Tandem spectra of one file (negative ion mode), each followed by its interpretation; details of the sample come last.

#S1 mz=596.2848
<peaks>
78.9589 : 18 = O3P-
125.0973 : 38 = C8H13O-
187.0978 : 33 = C9H15O4-
596.2833 : 100 = C26H47NO12P- precursor
</peaks>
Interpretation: The ion is C26H47NO12P-.

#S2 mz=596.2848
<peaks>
78.9590 : 5 = O3P-
125.0973 : 38 = C8H13O-
168.0434 : 6 = C4H11NO4P-
187.0978 : 30 = C9H15O4-
201.1135 : 4 = C10H17O4-
224.0696 : 3 = C7H15NO5P-
258.1713 : 3 = C13H24NO4-
394.1641 : 11 = C16H29NO8P-
537.2113 : 11 = C23H38O12P- (loss of C3H9N)
596.2853 : 100 = C26H47NO12P- precursor
</peaks>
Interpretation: The ion is C26H47NO12P-. Likely class: Glycerophospholipids.

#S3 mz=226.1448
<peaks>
58.0294 : 12 = C2H4NO-
85.0657 : 18 = C5H9O-
154.1237 : 100 = C9H16NO- (loss of C3H4O2)
182.1550 : 97 = C11H20NO- (loss of CO2)
226.1451 : 14 = C12H20NO3- precursor
</peaks>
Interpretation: C12H20NO3-; most likely C12H21NO3 as [M-H]-. No structure assigned.

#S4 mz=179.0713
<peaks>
135.0452 : 5 = C8H7O2- (loss of C2H4O)
136.0529 : 10 = C8H8O2-•
163.0401 : 9 = C9H7O3- (loss of CH4)
164.0480 : 39 = C9H8O3-•
179.0714 : 100 = C10H11O3- precursor
</peaks>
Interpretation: C10H11O3-; most likely C10H12O3 as [M-H]-. No structure assigned.

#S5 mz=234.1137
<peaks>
86.0611 : 15 = C4H8NO-
98.0612 : 14 = C5H8NO-
147.0452 : 24 = C9H7O2- (loss of C4H9NO)
164.0717 : 77 = C9H10NO2- (loss of C4H6O)
234.1136 : 100 = C13H16NO3- precursor
</peaks>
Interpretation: The ion is C13H16NO3-.

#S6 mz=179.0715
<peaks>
135.0454 : 5 = C8H7O2- (loss of C2H4O)
136.0533 : 10 = C8H8O2-•
163.0404 : 10 = C9H7O3- (loss of CH4)
164.0482 : 43 = C9H8O3-•
179.0717 : 100 = C10H11O3- precursor
</peaks>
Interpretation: C10H11O3-; most likely C10H12O3 as [M-H]-. No structure assigned.

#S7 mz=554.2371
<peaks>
78.9589 : 4 = O3P-
125.0973 : 34 = C8H13O-
140.0119 : 6 = C2H7NO4P-
152.9959 : 3 = C3H6O5P-
187.0977 : 35 = C9H15O4-
196.0379 : 3 = C5H11NO5P-
230.1398 : 4 = C11H20NO4-
366.1323 : 7 = C14H25NO8P-
554.2370 : 100 = C23H41NO12P- precursor
</peaks>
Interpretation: The ion is C23H41NO12P-. Likely class: Glycerophospholipids.

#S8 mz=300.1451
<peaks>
84.0455 : 64 = C4H6NO-
171.1027 : 94 = C9H15O3-
272.1505 : 20 = C13H22NO5- (loss of CO)
300.1445 : 100 = C14H22NO6- precursor
</peaks>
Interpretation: The ion is C14H22NO6-.
